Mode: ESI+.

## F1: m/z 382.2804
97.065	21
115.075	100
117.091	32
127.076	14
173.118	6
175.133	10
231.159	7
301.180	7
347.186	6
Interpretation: Likely formula C18H36O7 ([M+NH4]+, ion C18H40NO7+). Estimated probability 0.96. Retention 6.5 min.
Ranked candidates for C18H36O7 [M+NH4]+: CC(O)COC(C)COC(C)COC(C)COC(C)COCC1CO1 (in silico): 0.07; CC(O)COC(C)COCC(C)OCC(C)OCC1COC(C)(C)O1: 0.04; CC(=O)COCC(C)OCC(C)OCC(C)OCC(C)OCC(C)O (in silico): 0.03; other: 0.86
Peak formulas, by exact mass: 175.133: C9H19O3+; 173.118: C9H17O3+; 127.076: C7H11O2+; 117.091: C6H13O2+; 115.075: C6H11O2+; 97.065: C6H9O+

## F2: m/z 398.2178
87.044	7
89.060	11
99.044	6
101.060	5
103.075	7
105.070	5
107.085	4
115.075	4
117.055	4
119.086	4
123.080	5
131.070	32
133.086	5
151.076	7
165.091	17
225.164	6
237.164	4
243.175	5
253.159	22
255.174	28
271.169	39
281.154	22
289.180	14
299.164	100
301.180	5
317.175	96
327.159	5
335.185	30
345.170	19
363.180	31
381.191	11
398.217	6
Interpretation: Likely formula C20H28O7 ([M+NH4]+, ion C20H32NO7+). Estimated probability 0.95. Retention 6.6 min.
Peak formulas, by exact mass: 398.217: precursor; 381.191: C20H29O7+ (loss of NH3); 363.180: C20H27O6+ (loss of H2O + NH3); 345.170: C20H25O5+ (loss of 2 H2O + NH3); 335.185: C19H27O5+ (loss of CH5NO2); 327.159: C20H23O4+ (loss of H9NO3); 317.175: C19H25O4+ (loss of CH7NO3); 301.180: C19H25O3+ (loss of CH7NO4); 299.164: C19H23O3+ (loss of CH9NO4); 289.180: C18H25O3+ (loss of C2H7NO4); 281.154: C19H21O2+ (loss of CH11NO5); 271.169: C18H23O2+ (loss of C2H9NO5); 255.174: C18H23O+ (loss of C2H9NO6); 253.159: C18H21O+ (loss of C2H11NO6); 243.175: C17H23O+ (loss of C3H9NO6); 237.164: C18H21+ (loss of C2H11NO7); 225.164: C17H21+ (loss of C3H11NO7); 165.091: C10H13O2+; 151.076: C9H11O2+; 131.070: C6H11O3+; 123.080: C8H11O+; 119.086: C9H11+; 117.055: C5H9O3+; 115.075: C6H11O2+; 107.085: C8H11+; 105.070: C8H9+; 103.075: C5H11O2+; 101.060: C5H9O2+; 99.044: C5H7O2+; 89.060: C4H9O2+; 87.044: C4H7O2+

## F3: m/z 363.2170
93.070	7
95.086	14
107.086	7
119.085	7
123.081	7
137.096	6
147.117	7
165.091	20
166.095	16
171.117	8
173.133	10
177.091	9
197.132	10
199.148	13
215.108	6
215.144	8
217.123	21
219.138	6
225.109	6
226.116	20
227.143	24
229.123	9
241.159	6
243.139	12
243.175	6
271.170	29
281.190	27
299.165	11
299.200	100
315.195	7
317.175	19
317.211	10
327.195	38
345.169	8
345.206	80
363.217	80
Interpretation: Likely formula C21H30O5 ([M+H]+, ion C21H31O5+). Estimated probability 0.83. Retention 6.6 min.
Peak formulas, by exact mass: 363.217: precursor; 345.206: C21H29O4+ (loss of H2O); 327.195: C21H27O3+ (loss of 2 H2O); 317.211: C20H29O3+ (loss of CH2O2); 317.175: C19H25O4+ (loss of C2H6O); 315.195: C20H27O3+ (loss of CH4O2); 299.200: C20H27O2+ (loss of CH2O2 + H2O); 299.165: C19H23O3+ (loss of C2H8O2); 281.190: C20H25O+ (loss of CH6O4); 271.170: C18H23O2+ (loss of C3H8O3); 243.175: C17H23O+ (loss of C4H8O4); 243.139: C16H19O2+ (loss of C5H12O3); 241.159: C17H21O+ (loss of C4H10O4); 229.123: C15H17O2+ (loss of C6H14O3); 227.143: C16H19O+ (loss of C5H12O4); 219.138: C14H19O2+ (loss of C7H12O3); 217.123: C14H17O2+ (loss of C7H14O3); 215.144: C15H19O+ (loss of C6H12O4); 215.108: C14H15O2+ (loss of C7H16O3); 199.148: C15H19+ (loss of C6H12O5); 197.132: C15H17+ (loss of C6H14O5); 177.091: C11H13O2+ (loss of C10H18O3); 173.133: C13H17+ (loss of C8H14O5); 171.117: C13H15+ (loss of C8H16O5); 165.091: C10H13O2+ (loss of C11H18O3); 147.117: C11H15+; 137.096: C9H13O+; 123.081: C8H11O+; 119.085: C9H11+; 107.086: C8H11+; 95.086: C7H11+; 93.070: C7H9+

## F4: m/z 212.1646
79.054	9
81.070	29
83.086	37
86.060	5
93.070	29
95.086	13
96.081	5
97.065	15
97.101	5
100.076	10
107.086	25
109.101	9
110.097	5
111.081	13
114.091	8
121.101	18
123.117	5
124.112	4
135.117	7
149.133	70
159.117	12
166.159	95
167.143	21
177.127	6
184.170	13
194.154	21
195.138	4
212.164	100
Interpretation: The ion is C12H22NO2+. Estimated probability 1.00. Retention 6.6 min.
Peak formulas, by exact mass: 212.164: precursor; 195.138: C12H19O2+ (loss of NH3); 194.154: C12H20NO+ (loss of H2O); 184.170: C11H22NO+ (loss of CO); 177.127: C12H17O+ (loss of H2O + NH3); 167.143: C11H19O+ (loss of CH3NO); 166.159: C11H20N+ (loss of CH2O2); 159.117: C12H15+ (loss of 2 H2O + NH3); 149.133: C11H17+ (loss of CH5NO2); 135.117: C10H15+ (loss of C2H7NO2); 124.112: C8H14N+ (loss of C4H8O2); 123.117: C9H15+ (loss of C3H7NO2); 121.101: C9H13+ (loss of C3H9NO2); 114.091: C6H12NO+ (loss of C6H10O); 111.081: C7H11O+ (loss of C5H11NO); 110.097: C7H12N+ (loss of C5H10O2); 109.101: C8H13+ (loss of C4H9NO2); 107.086: C8H11+ (loss of C4H11NO2); 100.076: C5H10NO+ (loss of C7H12O); 97.101: C7H13+ (loss of C5H9NO2); 97.065: C6H9O+ (loss of C6H13NO); 96.081: C6H10N+ (loss of C6H12O2); 95.086: C7H11+ (loss of C5H11NO2); 93.070: C7H9+ (loss of C5H13NO2); 86.060: C4H8NO+ (loss of C8H14O); 83.086: C6H11+ (loss of C6H11NO2); 81.070: C6H9+ (loss of C6H13NO2); 79.054: C6H7+ (loss of C6H15NO2)

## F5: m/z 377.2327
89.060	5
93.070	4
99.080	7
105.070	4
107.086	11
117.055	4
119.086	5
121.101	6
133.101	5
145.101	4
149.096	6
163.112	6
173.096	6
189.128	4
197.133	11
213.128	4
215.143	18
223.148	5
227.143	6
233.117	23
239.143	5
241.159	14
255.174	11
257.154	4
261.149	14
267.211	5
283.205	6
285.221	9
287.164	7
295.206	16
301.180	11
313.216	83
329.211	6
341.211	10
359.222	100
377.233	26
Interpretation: The ion is C22H33O5+. Estimated probability 1.00. Retention 6.5 min.
Peak formulas, by exact mass: 377.233: precursor; 359.222: C22H31O4+ (loss of H2O); 341.211: C22H29O3+ (loss of 2 H2O); 329.211: C21H29O3+ (loss of CH4O2); 313.216: C21H29O2+ (loss of CH2O2 + H2O); 301.180: C19H25O3+ (loss of C3H8O2); 295.206: C21H27O+ (loss of CH6O4); 287.164: C18H23O3+ (loss of C4H10O2); 285.221: C20H29O+ (loss of C2H4O4); 283.205: C20H27O+ (loss of C2H6O4); 267.211: C20H27+ (loss of C2H6O5); 261.149: C16H21O3+ (loss of C6H12O2); 257.154: C17H21O2+ (loss of C5H12O3); 255.174: C18H23O+ (loss of C4H10O4); 241.159: C17H21O+ (loss of C5H12O4); 233.117: C14H17O3+ (loss of C8H16O2); 227.143: C16H19O+ (loss of C6H14O4); 215.143: C15H19O+ (loss of C7H14O4); 213.128: C15H17O+ (loss of C7H16O4); 197.133: C15H17+ (loss of C7H16O5); 189.128: C13H17O+ (loss of C9H16O4); 173.096: C12H13O+; 163.112: C11H15O+; 149.096: C10H13O+; 145.101: C11H13+; 121.101: C9H13+; 119.086: C9H11+; 117.055: C5H9O3+; 107.086: C8H11+; 105.070: C8H9+; 99.080: C6H11O+; 93.070: C7H9+

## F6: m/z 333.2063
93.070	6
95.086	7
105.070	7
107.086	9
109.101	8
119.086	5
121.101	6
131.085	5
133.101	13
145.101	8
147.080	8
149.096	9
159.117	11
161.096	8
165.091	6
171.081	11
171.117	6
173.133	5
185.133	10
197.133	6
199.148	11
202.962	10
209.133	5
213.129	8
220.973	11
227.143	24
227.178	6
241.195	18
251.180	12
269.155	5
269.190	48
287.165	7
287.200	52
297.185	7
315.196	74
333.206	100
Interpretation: The ion is C20H29O4+. Estimated probability 1.00. Retention 6.7 min.
Peak formulas, by exact mass: 333.206: precursor; 315.196: C20H27O3+ (loss of H2O); 297.185: C20H25O2+ (loss of 2 H2O); 287.200: C19H27O2+ (loss of CH2O2); 287.165: C18H23O3+ (loss of C2H6O); 269.190: C19H25O+ (loss of CH2O2 + H2O); 269.155: C18H21O2+ (loss of C2H8O2); 251.180: C19H23+ (loss of CH6O4); 241.195: C18H25+ (loss of C2H4O4); 227.143: C16H19O+ (loss of C4H10O3); 199.148: C15H19+ (loss of C5H10O4); 197.133: C15H17+ (loss of C5H12O4); 185.133: C14H17+ (loss of C6H12O4); 173.133: C13H17+ (loss of C7H12O4); 171.117: C13H15+ (loss of C7H14O4); 171.081: C12H11O+ (loss of C8H18O3); 165.091: C10H13O2+ (loss of C10H16O2); 161.096: C11H13O+ (loss of C9H16O3); 159.117: C12H15+ (loss of C8H14O4); 149.096: C10H13O+ (loss of C10H16O3); 147.080: C10H11O+ (loss of C10H18O3); 145.101: C11H13+ (loss of C9H16O4); 131.085: C10H11+; 121.101: C9H13+; 119.086: C9H11+; 109.101: C8H13+; 107.086: C8H11+; 105.070: C8H9+; 95.086: C7H11+; 93.070: C7H9+

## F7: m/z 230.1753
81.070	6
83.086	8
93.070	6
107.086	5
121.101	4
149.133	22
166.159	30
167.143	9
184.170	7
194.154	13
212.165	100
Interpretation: Likely formula C12H23NO3 ([M+H]+, ion C12H24NO3+). Estimated probability 0.98. Retention 6.7 min.
Ranked candidates for C12H23NO3 [M+H]+: 12-amino-12-oxododecanoic acid, NC(=O)CCCCCCCCCCC(=O)O (in silico): 0.21; other: 0.79
Peak formulas, by exact mass: 212.165: C12H22NO2+ (loss of H2O); 194.154: C12H20NO+ (loss of 2 H2O); 184.170: C11H22NO+ (loss of CH2O2); 167.143: C11H19O+ (loss of CH5NO2); 166.159: C11H20N+ (loss of CH2O2 + H2O); 149.133: C11H17+ (loss of CH7NO3); 121.101: C9H13+ (loss of C3H11NO3); 107.086: C8H11+ (loss of C4H13NO3); 93.070: C7H9+ (loss of C5H15NO3); 83.086: C6H11+ (loss of C6H13NO3); 81.070: C6H9+ (loss of C6H15NO3)

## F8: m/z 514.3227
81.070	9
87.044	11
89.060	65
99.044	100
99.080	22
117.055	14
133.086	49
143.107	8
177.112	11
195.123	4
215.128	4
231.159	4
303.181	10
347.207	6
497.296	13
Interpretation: Likely formula C23H44O11 ([M+NH4]+, ion C23H48NO11+). Estimated probability 0.96. Retention 6.6 min.
Peak formulas, by exact mass: 497.296: C23H45O11+ (loss of NH3); 231.159: C12H23O4+; 215.128: C11H19O4+; 195.123: C8H19O5+; 177.112: C8H17O4+; 143.107: C8H15O2+; 117.055: C5H9O3+; 99.080: C6H11O+; 99.044: C5H7O2+; 89.060: C4H9O2+; 87.044: C4H7O2+; 81.070: C6H9+

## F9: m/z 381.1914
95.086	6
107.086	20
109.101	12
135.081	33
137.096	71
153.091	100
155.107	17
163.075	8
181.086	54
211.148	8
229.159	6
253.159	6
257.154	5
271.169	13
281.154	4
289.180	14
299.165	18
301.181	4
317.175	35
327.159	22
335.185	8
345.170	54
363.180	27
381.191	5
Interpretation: Likely formula C20H28O7 ([M+H]+, ion C20H29O7+). Estimated probability 0.90. Retention 6.7 min.
Peak formulas, by exact mass: 381.191: precursor; 363.180: C20H27O6+ (loss of H2O); 345.170: C20H25O5+ (loss of 2 H2O); 335.185: C19H27O5+ (loss of CH2O2); 327.159: C20H23O4+ (loss of 3 H2O); 317.175: C19H25O4+ (loss of CH2O2 + H2O); 301.181: C19H25O3+ (loss of CH4O4); 299.165: C19H23O3+ (loss of CH6O4); 289.180: C18H25O3+ (loss of C2H4O4); 281.154: C19H21O2+ (loss of CH8O5); 271.169: C18H23O2+ (loss of C2H6O5); 257.154: C17H21O2+ (loss of C3H8O5); 253.159: C18H21O+ (loss of C2H8O6); 229.159: C16H21O+ (loss of C4H8O6); 211.148: C16H19+ (loss of C4H10O7); 181.086: C10H13O3+; 163.075: C10H11O2+; 155.107: C9H15O2+; 153.091: C9H13O2+; 137.096: C9H13O+; 135.081: C9H11O+; 109.101: C8H13+; 107.086: C8H11+; 95.086: C7H11+

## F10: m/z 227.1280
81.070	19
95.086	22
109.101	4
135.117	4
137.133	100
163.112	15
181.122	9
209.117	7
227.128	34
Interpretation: The ion is C12H19O4+. Estimated probability 1.00. Retention 6.6 min.
Peak formulas, by exact mass: 227.128: precursor; 209.117: C12H17O3+ (loss of H2O); 181.122: C11H17O2+ (loss of CH2O2); 163.112: C11H15O+ (loss of CH2O2 + H2O); 137.133: C10H17+ (loss of C2H2O4); 135.117: C10H15+ (loss of C2H4O4); 109.101: C8H13+ (loss of C4H6O4); 95.086: C7H11+ (loss of C5H8O4); 81.070: C6H9+ (loss of C6H10O4)

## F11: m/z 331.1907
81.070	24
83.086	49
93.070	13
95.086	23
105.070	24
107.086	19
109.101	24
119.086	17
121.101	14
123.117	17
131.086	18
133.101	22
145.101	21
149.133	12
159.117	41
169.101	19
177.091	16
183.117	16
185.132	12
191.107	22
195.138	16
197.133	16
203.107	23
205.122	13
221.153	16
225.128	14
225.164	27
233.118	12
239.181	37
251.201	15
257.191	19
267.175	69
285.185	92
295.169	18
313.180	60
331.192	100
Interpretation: The ion is C20H27O4+. Estimated probability 1.00. Retention 6.6 min.
Peak formulas, by exact mass: 331.192: precursor; 313.180: C20H25O3+ (loss of H2O); 295.169: C20H23O2+ (loss of 2 H2O); 285.185: C19H25O2+ (loss of CH2O2); 267.175: C19H23O+ (loss of CH2O2 + H2O); 257.191: C18H25O+ (loss of C2H2O3); 225.164: C17H21+ (loss of C3H6O4); 225.128: C16H17O+ (loss of C4H10O3); 221.153: C14H21O2+ (loss of C6H6O2); 205.122: C13H17O2+ (loss of C7H10O2); 203.107: C13H15O2+ (loss of C7H12O2); 197.133: C15H17+ (loss of C5H10O4); 195.138: C12H19O2+ (loss of C8H8O2); 191.107: C12H15O2+ (loss of C8H12O2); 185.132: C14H17+ (loss of C6H10O4); 183.117: C14H15+ (loss of C6H12O4); 177.091: C11H13O2+ (loss of C9H14O2); 169.101: C13H13+ (loss of C7H14O4); 159.117: C12H15+ (loss of C8H12O4); 149.133: C11H17+ (loss of C9H10O4); 145.101: C11H13+ (loss of C9H14O4); 131.086: C10H11+; 123.117: C9H15+; 121.101: C9H13+; 119.086: C9H11+; 109.101: C8H13+; 107.086: C8H11+; 105.070: C8H9+; 95.086: C7H11+; 93.070: C7H9+; 83.086: C6H11+; 81.070: C6H9+

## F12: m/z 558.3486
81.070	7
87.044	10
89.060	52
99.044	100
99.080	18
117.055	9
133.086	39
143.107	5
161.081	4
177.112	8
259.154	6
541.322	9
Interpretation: Likely formula C25H48O12 ([M+NH4]+, ion C25H52NO12+). Estimated probability 0.99. Retention 6.6 min.
Peak formulas, by exact mass: 541.322: C25H49O12+ (loss of NH3); 259.154: C13H23O5+; 177.112: C8H17O4+; 161.081: C7H13O4+; 143.107: C8H15O2+; 117.055: C5H9O3+; 99.080: C6H11O+; 99.044: C5H7O2+; 89.060: C4H9O2+; 87.044: C4H7O2+; 81.070: C6H9+

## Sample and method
Source given for the study: environmental samples
MS platform: Q Exactive
Study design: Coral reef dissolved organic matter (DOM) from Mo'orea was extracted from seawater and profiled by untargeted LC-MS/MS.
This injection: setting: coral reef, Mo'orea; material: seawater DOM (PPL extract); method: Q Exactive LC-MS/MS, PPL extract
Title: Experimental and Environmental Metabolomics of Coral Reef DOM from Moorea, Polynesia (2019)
